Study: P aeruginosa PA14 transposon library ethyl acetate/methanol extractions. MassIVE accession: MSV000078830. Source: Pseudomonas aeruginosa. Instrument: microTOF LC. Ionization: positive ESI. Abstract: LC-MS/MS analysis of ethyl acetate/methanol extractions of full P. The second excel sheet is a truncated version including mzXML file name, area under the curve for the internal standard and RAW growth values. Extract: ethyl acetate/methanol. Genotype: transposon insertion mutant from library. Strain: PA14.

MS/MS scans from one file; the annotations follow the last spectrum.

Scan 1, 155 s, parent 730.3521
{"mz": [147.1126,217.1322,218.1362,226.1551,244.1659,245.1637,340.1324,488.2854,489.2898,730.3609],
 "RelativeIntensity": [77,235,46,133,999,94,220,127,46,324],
 "annotation": ["C6H15N2O2+","C13H17N2O+","","C11H20N3O2+","C11H22N3O3+","C15H21N2O+","","","","C35H52N7O8S+ precursor"]}
Scan 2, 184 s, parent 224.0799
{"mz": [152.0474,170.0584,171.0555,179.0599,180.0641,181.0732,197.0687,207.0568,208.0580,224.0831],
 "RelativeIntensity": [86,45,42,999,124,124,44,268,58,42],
 "annotation": ["","C11H8NO+ (loss of C2H2N2)","C10H7N2O+ (loss of C3H3N)","C12H7N2+ (loss of CH3NO)","","","C12H9N2O+ (loss of HCN)","C13H7N2O+ (loss of NH3)","","C13H10N3O+ precursor"]}
Scan 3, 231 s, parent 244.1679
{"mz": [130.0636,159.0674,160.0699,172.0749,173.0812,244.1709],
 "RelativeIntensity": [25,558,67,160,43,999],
 "annotation": ["C9H8N+","","","C11H10NO+ (*CCc1cc(=O)c2ccccc2[nH]1)","","C16H22NO+ precursor"]}
Scan 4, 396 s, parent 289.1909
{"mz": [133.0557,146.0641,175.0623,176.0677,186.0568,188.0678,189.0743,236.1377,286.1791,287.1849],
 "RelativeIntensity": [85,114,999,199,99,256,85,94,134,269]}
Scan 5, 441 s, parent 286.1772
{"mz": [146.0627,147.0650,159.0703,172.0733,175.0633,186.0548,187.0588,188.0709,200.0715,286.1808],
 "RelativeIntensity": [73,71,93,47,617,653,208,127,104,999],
 "annotation": ["","","","","","C11H8NO2+","","C11H10NO2+ (loss of C7H14)","C12H10NO2+ (loss of C6H14)","C18H24NO2+ precursor"]}

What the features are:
1 (730.3521): C35H52N7O8S+; most likely C35H51N7O8S as [M+H]+. No structure assigned. Confidence 0.96.
Structure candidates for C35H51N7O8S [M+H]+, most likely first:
CSCCC(NC(=O)C1CCC(=O)N1)C(=O)N1CCCC1C(=O)NC(Cc1ccccc1)C(=O)N1CCCC1C(=O)NC(CCCCN)C(=O)O (in silico) (23%)
none of these (77%)
2 (224.0799): Best structure, with high confidence: phenazine-1-carboxamide, NC(=O)c1cccc2nc3ccccc3nc12 (C13H9N3O, [M+H]+). Confidence 0.94.
Structure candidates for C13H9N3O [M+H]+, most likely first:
phenazine-1-carboxamide, NC(=O)c1cccc2nc3ccccc3nc12 (94%)
none of these (6%)
3 (244.1679): Best structure, with high confidence: HHQ, CCCCCCCc1cc(=O)c2ccccc2[nH]1 (C16H21NO, [M+H]+).
Structure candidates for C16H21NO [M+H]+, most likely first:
HHQ, CCCCCCCc1cc(=O)c2ccccc2[nH]1 (100%)
none of these (0%)
4 (289.1909): The ion is C17H25N2O2+.
5 (286.1772): C18H24NO2+; most likely C18H23NO2 as [M+H]+. No structure assigned. Class: Quinolines and derivatives. Confidence 0.92.
Structure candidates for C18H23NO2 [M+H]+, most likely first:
1-hydroxy-2-(non-1-en-1-yl)quinolin-4-one, CCCCCCCC=Cc1cc(=O)c2ccccc2n1O (31%)
CCCCCCCC=Cc1[nH]c2ccccc2c(=O)c1O (in silico) (12%)
none of these (57%)
